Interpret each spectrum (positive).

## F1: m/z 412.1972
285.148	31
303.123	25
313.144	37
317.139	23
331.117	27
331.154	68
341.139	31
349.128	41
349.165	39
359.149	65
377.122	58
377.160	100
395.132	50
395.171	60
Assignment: Likely formula C20H26O8 ([M+NH4]+, ion C20H30NO8+). RT = 4.9 min.
Annotated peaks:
285.148 C18H21O3+
303.123 C17H19O5+
313.144 C19H21O4+ (CH9NO4 lost)
317.139 C18H21O5+ (C2H9NO3 lost)
331.117 C18H19O6+ (C2H11NO2 lost)
331.154 C19H23O5+ (CH7NO3 lost)
341.139 C20H21O5+ (H9NO3 lost)
349.128 C18H21O7+ (C2H9NO lost)
349.165 C19H25O6+ (CH5NO2 lost)
359.149 C20H23O6+ (2 H2O + NH3 lost)
377.160 C20H25O7+ (H2O + NH3 lost)
395.171 C20H27O8+ (NH3 lost)

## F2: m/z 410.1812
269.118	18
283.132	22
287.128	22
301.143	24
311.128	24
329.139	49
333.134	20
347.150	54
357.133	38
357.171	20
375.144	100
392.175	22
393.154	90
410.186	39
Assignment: Likely formula C20H24O8 ([M+NH4]+, ion C20H28NO8+). RT = 4.9 min.
Annotated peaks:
269.118 C17H17O3+
283.132 C18H19O3+
287.128 C17H19O4+
301.143 C18H21O4+
311.128 C19H19O4+ (CH9NO4 lost)
329.139 C19H21O5+ (CH7NO3 lost)
333.134 C18H21O6+ (C2H7NO2 lost)
347.150 C19H23O6+ (CH5NO2 lost)
357.133 C20H21O6+ (2 H2O + NH3 lost)
375.144 C20H23O7+ (H2O + NH3 lost)
393.154 C20H25O8+ (NH3 lost)

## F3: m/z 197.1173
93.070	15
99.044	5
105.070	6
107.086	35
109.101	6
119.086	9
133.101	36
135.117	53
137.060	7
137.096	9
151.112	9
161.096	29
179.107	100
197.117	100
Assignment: [M+H]+, C11H16O3, CC1(C)CC(O)CC2(C)OC(=O)C=C12, Loliolide [level 2]. RT = 5.0 min.
Annotated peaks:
93.070 C7H9+
99.044 C5H7O2+ (C6H10O lost)
105.070 C8H9+ (C3H8O3 lost)
107.086 C8H11+ (C3H6O3 lost)
109.101 C8H13+ (C3H4O3 lost)
119.086 C9H11+ (C2H6O3 lost)
135.117 C10H15+ (CH2O3 lost)
137.060 C8H9O2+ (C3H8O lost)
137.096 C9H13O+ (C2H4O2 lost)
151.112 C10H15O+ (CH2O2 lost)
161.096 C11H13O+ (2 H2O lost)
179.107 C11H15O2+ (H2O lost)
197.117 C11H17O3+ (precursor)

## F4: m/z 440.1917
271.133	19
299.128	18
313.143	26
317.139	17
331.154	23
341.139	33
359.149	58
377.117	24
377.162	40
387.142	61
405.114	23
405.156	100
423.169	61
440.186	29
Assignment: Likely formula C21H26O9 ([M+NH4]+, ion C21H30NO9+). RT = 5.0 min.
Annotated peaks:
271.133 C17H19O3+
299.128 C18H19O4+
313.143 C19H21O4+
317.139 C18H21O5+
331.154 C19H23O5+
341.139 C20H21O5+ (CH9NO4 lost)
359.149 C20H23O6+ (CH7NO3 lost)
405.156 C21H25O8+ (H2O + NH3 lost)

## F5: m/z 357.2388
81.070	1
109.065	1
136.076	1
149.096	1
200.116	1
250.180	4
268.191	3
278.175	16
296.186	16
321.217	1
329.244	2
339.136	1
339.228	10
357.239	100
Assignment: Composition C18H33N2O5+; not identified further. RT = 5.0 min.
Annotated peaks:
109.065 C7H9O+
136.076 C8H10NO+
250.180 C15H24NO2+
268.191 C15H26NO3+ (C3H7NO2 lost)
278.175 C16H24NO3+ (C2H9NO2 lost)
296.186 C16H26NO4+ (C2H7NO lost)
321.217 C18H29N2O3+ (2 H2O lost)
329.244 C17H33N2O4+ (CO lost)
339.228 C18H31N2O4+ (H2O lost)
357.239 C18H33N2O5+ (precursor)

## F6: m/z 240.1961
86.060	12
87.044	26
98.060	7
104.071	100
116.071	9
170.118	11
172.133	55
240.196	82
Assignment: Likely formula C14H25NO2 ([M+H]+, ion C14H26NO2+). RT = 5.0 min.
Annotated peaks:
86.060 C4H8NO+
87.044 C4H7O2+
98.060 C5H8NO+
104.071 C4H10NO2+
116.071 C5H10NO2+
170.118 C9H16NO2+ (C5H10 lost)
172.133 C9H18NO2+ (C5H8 lost)
240.196 C14H26NO2+ (precursor)
Ranked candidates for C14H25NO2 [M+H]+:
11% CC(C)=CCN(CC=C(C)C)CCCC(=O)O (in silico)
89% none of these

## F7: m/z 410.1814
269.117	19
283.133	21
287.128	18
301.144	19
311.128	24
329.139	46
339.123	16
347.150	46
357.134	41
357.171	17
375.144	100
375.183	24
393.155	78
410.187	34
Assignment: Likely formula C20H24O8 ([M+NH4]+, ion C20H28NO8+). RT = 5.1 min.
Annotated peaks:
269.117 C17H17O3+
283.133 C18H19O3+
287.128 C17H19O4+
301.144 C18H21O4+
311.128 C19H19O4+ (CH9NO4 lost)
329.139 C19H21O5+ (CH7NO3 lost)
339.123 C20H19O5+ (H9NO3 lost)
347.150 C19H23O6+ (CH5NO2 lost)
357.134 C20H21O6+ (2 H2O + NH3 lost)
375.144 C20H23O7+ (H2O + NH3 lost)
393.155 C20H25O8+ (NH3 lost)

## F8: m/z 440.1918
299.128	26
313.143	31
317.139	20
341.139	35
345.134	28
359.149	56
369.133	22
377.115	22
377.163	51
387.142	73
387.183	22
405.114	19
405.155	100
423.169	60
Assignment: Likely formula C21H26O9 ([M+NH4]+, ion C21H30NO9+). RT = 5.1 min.
Annotated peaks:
299.128 C18H19O4+
313.143 C19H21O4+
317.139 C18H21O5+
341.139 C20H21O5+ (CH9NO4 lost)
345.134 C19H21O6+ (C2H9NO3 lost)
359.149 C20H23O6+ (CH7NO3 lost)
369.133 C21H21O6+ (H9NO3 lost)
405.155 C21H25O8+ (H2O + NH3 lost)

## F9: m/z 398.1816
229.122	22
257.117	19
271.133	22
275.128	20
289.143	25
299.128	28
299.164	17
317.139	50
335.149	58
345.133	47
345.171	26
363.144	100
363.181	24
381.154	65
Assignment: Likely formula C19H24O8 ([M+NH4]+, ion C19H28NO8+). RT = 5.1 min.
Annotated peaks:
229.122 C15H17O2+
257.117 C16H17O3+
271.133 C17H19O3+
275.128 C16H19O4+
289.143 C17H21O4+
299.128 C18H19O4+ (CH9NO4 lost)
317.139 C18H21O5+ (CH7NO3 lost)
335.149 C18H23O6+ (CH5NO2 lost)
345.133 C19H21O6+ (2 H2O + NH3 lost)
363.144 C19H23O7+ (H2O + NH3 lost)
381.154 C19H25O8+ (NH3 lost)

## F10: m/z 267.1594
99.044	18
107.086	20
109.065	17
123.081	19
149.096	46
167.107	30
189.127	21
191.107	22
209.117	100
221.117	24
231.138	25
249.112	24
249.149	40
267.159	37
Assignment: Composition C15H23O4+; not identified further. RT = 5.2 min.
Annotated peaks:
99.044 C5H7O2+
107.086 C8H11+
109.065 C7H9O+
123.081 C8H11O+
149.096 C10H13O+
167.107 C10H15O2+
189.127 C13H17O+ (C2H6O3 lost)
191.107 C12H15O2+ (C3H8O2 lost)
209.117 C12H17O3+ (C3H6O lost)
221.117 C13H17O3+ (C2H6O lost)
231.138 C15H19O2+ (2 H2O lost)
249.149 C15H21O3+ (H2O lost)
267.159 C15H23O4+ (precursor)

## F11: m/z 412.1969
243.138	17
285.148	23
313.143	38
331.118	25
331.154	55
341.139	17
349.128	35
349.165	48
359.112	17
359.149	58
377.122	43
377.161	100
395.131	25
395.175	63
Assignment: Likely formula C20H26O8 ([M+NH4]+, ion C20H30NO8+). RT = 5.2 min.
Annotated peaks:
243.138 C16H19O2+
285.148 C18H21O3+
313.143 C19H21O4+ (CH9NO4 lost)
331.118 C18H19O6+ (C2H11NO2 lost)
331.154 C19H23O5+ (CH7NO3 lost)
341.139 C20H21O5+ (H9NO3 lost)
349.128 C18H21O7+ (C2H9NO lost)
349.165 C19H25O6+ (CH5NO2 lost)
359.149 C20H23O6+ (2 H2O + NH3 lost)
377.161 C20H25O7+ (H2O + NH3 lost)

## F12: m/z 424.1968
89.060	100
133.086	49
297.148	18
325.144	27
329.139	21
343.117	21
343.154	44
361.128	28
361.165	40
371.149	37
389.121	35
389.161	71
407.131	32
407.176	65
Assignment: Likely formula C21H26O8 ([M+NH4]+, ion C21H30NO8+). RT = 5.2 min.
Annotated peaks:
89.060 C4H9O2+
297.148 C19H21O3+
325.144 C20H21O4+ (CH9NO4 lost)
329.139 C19H21O5+ (C2H9NO3 lost)
343.117 C19H19O6+ (C2H11NO2 lost)
343.154 C20H23O5+ (CH7NO3 lost)
361.128 C19H21O7+ (C2H9NO lost)
361.165 C20H25O6+ (CH5NO2 lost)
371.149 C21H23O6+ (2 H2O + NH3 lost)
389.161 C21H25O7+ (H2O + NH3 lost)

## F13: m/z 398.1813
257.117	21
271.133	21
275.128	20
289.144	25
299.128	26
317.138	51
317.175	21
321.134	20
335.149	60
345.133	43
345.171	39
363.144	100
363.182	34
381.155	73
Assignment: Likely formula C19H24O8 ([M+NH4]+, ion C19H28NO8+). RT = 5.2 min.
Annotated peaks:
257.117 C16H17O3+
271.133 C17H19O3+
275.128 C16H19O4+
289.144 C17H21O4+
299.128 C18H19O4+ (CH9NO4 lost)
317.138 C18H21O5+ (CH7NO3 lost)
321.134 C17H21O6+ (C2H7NO2 lost)
335.149 C18H23O6+ (CH5NO2 lost)
345.133 C19H21O6+ (2 H2O + NH3 lost)
363.144 C19H23O7+ (H2O + NH3 lost)
381.155 C19H25O8+ (NH3 lost)

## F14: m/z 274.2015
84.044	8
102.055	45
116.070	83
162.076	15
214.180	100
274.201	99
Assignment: Composition C14H28NO4+; not identified further. RT = 5.2 min.
Annotated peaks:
84.044 C4H6NO+
102.055 C4H8NO2+
116.070 C5H10NO2+
162.076 C6H12NO4+
214.180 C12H24NO2+ (C2H4O2 lost)
274.201 C14H28NO4+ (precursor)

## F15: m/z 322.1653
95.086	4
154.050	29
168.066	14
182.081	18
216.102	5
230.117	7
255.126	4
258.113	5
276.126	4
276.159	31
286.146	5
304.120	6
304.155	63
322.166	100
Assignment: Likely formula C17H23NO5 ([M+H]+, ion C17H24NO5+). RT = 5.2 min.
Annotated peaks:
95.086 C7H11+
154.050 C7H8NO3+
168.066 C8H10NO3+
182.081 C9H12NO3+
216.102 C13H14NO2+
230.117 C14H16NO2+ (C3H8O3 lost)
258.113 C15H16NO3+ (C2H8O2 lost)
276.159 C16H22NO3+ (CH2O2 lost)
304.155 C17H22NO4+ (H2O lost)
322.166 C17H24NO5+ (precursor)

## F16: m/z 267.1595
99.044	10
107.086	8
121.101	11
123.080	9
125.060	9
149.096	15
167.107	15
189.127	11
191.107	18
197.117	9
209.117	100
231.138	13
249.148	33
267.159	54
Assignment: Composition C15H23O4+; not identified further. RT = 5.3 min.
Annotated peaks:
99.044 C5H7O2+
107.086 C8H11+
123.080 C8H11O+
125.060 C7H9O2+
149.096 C10H13O+
167.107 C10H15O2+
189.127 C13H17O+ (C2H6O3 lost)
191.107 C12H15O2+ (C3H8O2 lost)
197.117 C11H17O3+ (C4H6O lost)
209.117 C12H17O3+ (C3H6O lost)
231.138 C15H19O2+ (2 H2O lost)
249.148 C15H21O3+ (H2O lost)
267.159 C15H23O4+ (precursor)

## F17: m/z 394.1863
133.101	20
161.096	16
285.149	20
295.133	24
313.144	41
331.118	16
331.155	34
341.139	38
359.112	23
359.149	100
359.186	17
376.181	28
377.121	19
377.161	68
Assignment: Likely formula C20H24O7 ([M+NH4]+, ion C20H28NO7+). RT = 5.3 min.
Annotated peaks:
161.096 C11H13O+
285.149 C18H21O3+
295.133 C19H19O3+ (CH9NO4 lost)
313.144 C19H21O4+ (CH7NO3 lost)
331.118 C18H19O6+ (C2H9NO lost)
331.155 C19H23O5+ (CH5NO2 lost)
341.139 C20H21O5+ (2 H2O + NH3 lost)
359.149 C20H23O6+ (H2O + NH3 lost)
377.161 C20H25O7+ (NH3 lost)

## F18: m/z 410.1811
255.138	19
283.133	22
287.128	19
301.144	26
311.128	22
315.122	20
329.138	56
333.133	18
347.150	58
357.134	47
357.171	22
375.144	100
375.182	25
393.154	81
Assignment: Likely formula C20H24O8 ([M+NH4]+, ion C20H28NO8+). RT = 5.3 min.
Annotated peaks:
255.138 C17H19O2+
283.133 C18H19O3+
287.128 C17H19O4+
301.144 C18H21O4+
311.128 C19H19O4+ (CH9NO4 lost)
315.122 C18H19O5+ (C2H9NO3 lost)
329.138 C19H21O5+ (CH7NO3 lost)
333.133 C18H21O6+ (C2H7NO2 lost)
347.150 C19H23O6+ (CH5NO2 lost)
357.134 C20H21O6+ (2 H2O + NH3 lost)
375.144 C20H23O7+ (H2O + NH3 lost)
393.154 C20H25O8+ (NH3 lost)

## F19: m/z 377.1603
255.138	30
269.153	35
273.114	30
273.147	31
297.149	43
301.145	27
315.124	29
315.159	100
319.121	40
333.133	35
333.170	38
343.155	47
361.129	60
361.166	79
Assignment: Composition C20H25O7+; not identified further. RT = 5.3 min.
Annotated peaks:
255.138 C17H19O2+
269.153 C18H21O2+
297.149 C19H21O3+ (CH4O4 lost)
315.159 C19H23O4+ (CH2O3 lost)
333.133 C18H21O6+ (C2H4O lost)
333.170 C19H25O5+ (CO2 lost)
361.129 C19H21O7+ (CH4 lost)

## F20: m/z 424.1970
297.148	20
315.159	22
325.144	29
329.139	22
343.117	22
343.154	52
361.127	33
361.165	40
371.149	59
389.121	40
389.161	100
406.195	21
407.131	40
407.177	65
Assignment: Likely formula C21H26O8 ([M+NH4]+, ion C21H30NO8+). RT = 5.3 min.
Annotated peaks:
297.148 C19H21O3+
315.159 C19H23O4+
325.144 C20H21O4+ (CH9NO4 lost)
329.139 C19H21O5+ (C2H9NO3 lost)
343.117 C19H19O6+ (C2H11NO2 lost)
343.154 C20H23O5+ (CH7NO3 lost)
361.127 C19H21O7+ (C2H9NO lost)
361.165 C20H25O6+ (CH5NO2 lost)
371.149 C21H23O6+ (2 H2O + NH3 lost)
389.161 C21H25O7+ (H2O + NH3 lost)

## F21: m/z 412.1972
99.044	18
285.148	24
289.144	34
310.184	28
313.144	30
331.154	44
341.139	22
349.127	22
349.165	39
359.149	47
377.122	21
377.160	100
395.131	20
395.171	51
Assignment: Likely formula C20H26O8 ([M+NH4]+, ion C20H30NO8+). RT = 5.4 min.
Annotated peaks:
99.044 C5H7O2+
285.148 C18H21O3+
289.144 C17H21O4+
313.144 C19H21O4+ (CH9NO4 lost)
331.154 C19H23O5+ (CH7NO3 lost)
341.139 C20H21O5+ (H9NO3 lost)
349.127 C18H21O7+ (C2H9NO lost)
349.165 C19H25O6+ (CH5NO2 lost)
359.149 C20H23O6+ (2 H2O + NH3 lost)
377.160 C20H25O7+ (H2O + NH3 lost)
395.171 C20H27O8+ (NH3 lost)

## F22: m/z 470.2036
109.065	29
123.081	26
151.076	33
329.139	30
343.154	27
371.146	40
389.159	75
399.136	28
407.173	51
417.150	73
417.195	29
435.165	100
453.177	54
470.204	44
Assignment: Likely formula C22H28O10 ([M+NH4]+, ion C22H32NO10+). RT = 5.5 min.
Annotated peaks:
109.065 C7H9O+
123.081 C8H11O+
151.076 C9H11O2+
329.139 C19H21O5+
343.154 C20H23O5+
389.159 C21H25O7+ (CH7NO3 lost)
435.165 C22H27O9+ (H2O + NH3 lost)
453.177 C22H29O10+ (NH3 lost)
470.204 C22H32NO10+ (precursor)

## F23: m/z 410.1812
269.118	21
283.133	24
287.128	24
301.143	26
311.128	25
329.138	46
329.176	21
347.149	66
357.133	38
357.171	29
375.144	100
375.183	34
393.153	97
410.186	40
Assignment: Likely formula C20H24O8 ([M+NH4]+, ion C20H28NO8+). RT = 5.5 min.
Annotated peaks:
269.118 C17H17O3+
283.133 C18H19O3+
287.128 C17H19O4+
301.143 C18H21O4+
311.128 C19H19O4+ (CH9NO4 lost)
329.138 C19H21O5+ (CH7NO3 lost)
347.149 C19H23O6+ (CH5NO2 lost)
357.133 C20H21O6+ (2 H2O + NH3 lost)
375.144 C20H23O7+ (H2O + NH3 lost)
410.186 C20H28NO8+ (precursor)

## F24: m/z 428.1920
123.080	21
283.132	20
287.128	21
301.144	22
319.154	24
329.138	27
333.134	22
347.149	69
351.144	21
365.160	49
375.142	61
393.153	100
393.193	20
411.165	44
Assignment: Likely formula C20H26O9 ([M+NH4]+, ion C20H30NO9+). RT = 5.5 min.
Annotated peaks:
123.080 C8H11O+
283.132 C18H19O3+
287.128 C17H19O4+
301.144 C18H21O4+
319.154 C18H23O5+
329.138 C19H21O5+ (CH9NO4 lost)
333.134 C18H21O6+ (C2H9NO3 lost)
347.149 C19H23O6+ (CH7NO3 lost)
351.144 C18H23O7+ (C2H7NO2 lost)
365.160 C19H25O7+ (CH5NO2 lost)
393.153 C20H25O8+ (H2O + NH3 lost)
411.165 C20H27O9+ (NH3 lost)

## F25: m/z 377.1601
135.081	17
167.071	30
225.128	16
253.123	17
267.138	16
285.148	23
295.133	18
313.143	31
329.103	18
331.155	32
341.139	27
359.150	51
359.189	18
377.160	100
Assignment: Composition C20H25O7+; not identified further. RT = 5.6 min.
Annotated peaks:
167.071 C9H11O3+
225.128 C16H17O+
253.123 C17H17O2+
267.138 C18H19O2+
285.148 C18H21O3+ (C2H4O4 lost)
295.133 C19H19O3+ (CH6O4 lost)
313.143 C19H21O4+ (CH2O2 + H2O lost)
329.103 C18H17O6+ (C2H8O lost)
331.155 C19H23O5+ (CH2O2 lost)
341.139 C20H21O5+ (2 H2O lost)
359.150 C20H23O6+ (H2O lost)
377.160 C20H25O7+ (precursor)

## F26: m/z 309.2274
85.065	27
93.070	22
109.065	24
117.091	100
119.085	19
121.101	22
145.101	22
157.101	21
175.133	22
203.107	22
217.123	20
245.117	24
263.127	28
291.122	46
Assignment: Likely formula C15H32O6 ([M+H]+, ion C15H33O6+). RT = 5.6 min.
Annotated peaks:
85.065 C5H9O+
93.070 C7H9+
109.065 C7H9O+
117.091 C6H13O2+
119.085 C9H11+
145.101 C11H13+
157.101 C12H13+
175.133 C9H19O3+

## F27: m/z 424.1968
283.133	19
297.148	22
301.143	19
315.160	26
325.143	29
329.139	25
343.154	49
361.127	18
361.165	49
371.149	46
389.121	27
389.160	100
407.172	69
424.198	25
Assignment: Likely formula C21H26O8 ([M+NH4]+, ion C21H30NO8+). RT = 5.6 min.
Annotated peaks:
283.133 C18H19O3+
297.148 C19H21O3+
301.143 C18H21O4+
315.160 C19H23O4+
325.143 C20H21O4+ (CH9NO4 lost)
329.139 C19H21O5+ (C2H9NO3 lost)
343.154 C20H23O5+ (CH7NO3 lost)
361.127 C19H21O7+ (C2H9NO lost)
361.165 C20H25O6+ (CH5NO2 lost)
371.149 C21H23O6+ (2 H2O + NH3 lost)
389.160 C21H25O7+ (H2O + NH3 lost)
424.198 C21H30NO8+ (precursor)

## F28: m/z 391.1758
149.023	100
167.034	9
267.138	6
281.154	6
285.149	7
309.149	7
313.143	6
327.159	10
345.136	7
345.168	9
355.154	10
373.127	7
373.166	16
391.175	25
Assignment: Likely formula C21H26O7 ([M+H]+, ion C21H27O7+). RT = 5.6 min.
Annotated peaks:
149.023 C8H5O3+
167.034 C8H7O4+
267.138 C18H19O2+
281.154 C19H21O2+
285.149 C18H21O3+
309.149 C20H21O3+ (CH6O4 lost)
313.143 C19H21O4+ (C2H6O3 lost)
327.159 C20H23O4+ (CH2O2 + H2O lost)
355.154 C21H23O5+ (2 H2O lost)
391.175 C21H27O7+ (precursor)
Ranked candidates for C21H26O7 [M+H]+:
24% Salvinorin B, COC(=O)C1CC(O)C(=O)C2C1(C)CCC1C(=O)OC(c3ccoc3)CC12C
10% C=C1CC23CC1(O)CCC2C12C=COC(O1)C(C)(C(=O)OC)C2C3C(=O)OC
6% CCOC(=O)C1CC(O)CC2C1C1CC3(OC(c4ccoc4)CC23C)C(=O)O1
60% none of these

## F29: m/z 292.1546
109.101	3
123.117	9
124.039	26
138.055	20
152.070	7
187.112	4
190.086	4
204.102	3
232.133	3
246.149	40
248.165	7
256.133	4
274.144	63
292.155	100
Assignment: Likely formula C16H21NO4 ([M+H]+, ion C16H22NO4+). RT = 5.6 min.
Annotated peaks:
109.101 C8H13+
123.117 C9H15+
124.039 C6H6NO2+
138.055 C7H8NO2+
152.070 C8H10NO2+
187.112 C13H15O+
190.086 C11H12NO2+
204.102 C12H14NO2+ (C4H8O2 lost)
232.133 C14H18NO2+ (C2H4O2 lost)
246.149 C15H20NO2+ (CH2O2 lost)
248.165 C15H22NO2+ (CO2 lost)
256.133 C16H18NO2+ (2 H2O lost)
274.144 C16H20NO3+ (H2O lost)
292.155 C16H22NO4+ (precursor)

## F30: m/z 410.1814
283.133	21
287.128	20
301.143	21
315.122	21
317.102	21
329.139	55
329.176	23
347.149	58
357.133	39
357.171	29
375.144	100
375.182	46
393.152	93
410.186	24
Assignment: Likely formula C20H24O8 ([M+NH4]+, ion C20H28NO8+). RT = 5.6 min.
Annotated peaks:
283.133 C18H19O3+
287.128 C17H19O4+
301.143 C18H21O4+
315.122 C18H19O5+ (C2H9NO3 lost)
317.102 C17H17O6+ (C3H11NO2 lost)
329.139 C19H21O5+ (CH7NO3 lost)
347.149 C19H23O6+ (CH5NO2 lost)
357.133 C20H21O6+ (2 H2O + NH3 lost)
375.144 C20H23O7+ (H2O + NH3 lost)

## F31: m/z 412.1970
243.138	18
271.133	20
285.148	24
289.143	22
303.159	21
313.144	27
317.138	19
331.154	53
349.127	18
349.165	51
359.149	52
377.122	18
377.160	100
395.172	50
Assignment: Likely formula C20H26O8 ([M+NH4]+, ion C20H30NO8+). RT = 5.7 min.
Annotated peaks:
243.138 C16H19O2+
271.133 C17H19O3+
285.148 C18H21O3+
289.143 C17H21O4+
303.159 C18H23O4+
313.144 C19H21O4+ (CH9NO4 lost)
317.138 C18H21O5+ (C2H9NO3 lost)
331.154 C19H23O5+ (CH7NO3 lost)
349.127 C18H21O7+ (C2H9NO lost)
349.165 C19H25O6+ (CH5NO2 lost)
359.149 C20H23O6+ (2 H2O + NH3 lost)
377.160 C20H25O7+ (H2O + NH3 lost)

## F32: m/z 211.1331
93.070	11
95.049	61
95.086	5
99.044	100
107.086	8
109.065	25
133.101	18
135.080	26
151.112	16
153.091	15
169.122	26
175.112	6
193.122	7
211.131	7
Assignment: Composition C12H19O3+; not identified further. RT = 5.7 min.
Annotated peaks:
93.070 C7H9+
95.049 C6H7O+
95.086 C7H11+
99.044 C5H7O2+
107.086 C8H11+
109.065 C7H9O+
151.112 C10H15O+ (C2H4O2 lost)
153.091 C9H13O2+ (C3H6O lost)
169.122 C10H17O2+ (C2H2O lost)
175.112 C12H15O+ (2 H2O lost)
193.122 C12H17O2+ (H2O lost)
211.131 C12H19O3+ (precursor)

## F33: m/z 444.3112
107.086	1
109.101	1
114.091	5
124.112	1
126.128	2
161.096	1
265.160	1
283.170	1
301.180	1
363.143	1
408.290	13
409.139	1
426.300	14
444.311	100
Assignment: Composition C27H42NO4+; not identified further. RT = 5.7 min.
Annotated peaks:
107.086 C8H11+
109.101 C8H13+
114.091 C6H12NO+
124.112 C8H14N+
126.128 C8H16N+
161.096 C11H13O+
283.170 C19H23O2+
301.180 C19H25O3+
408.290 C27H38NO2+ (2 H2O lost)
426.300 C27H40NO3+ (H2O lost)
444.311 C27H42NO4+ (precursor)

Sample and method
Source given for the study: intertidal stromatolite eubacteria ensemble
Instrument: Q Exactive
Run details: site: S4; setting: stromatolite barrage pool; material: pool water (dissolved organic matter); method: C18 reverse phase, positive ESI, Q Exactive
Project: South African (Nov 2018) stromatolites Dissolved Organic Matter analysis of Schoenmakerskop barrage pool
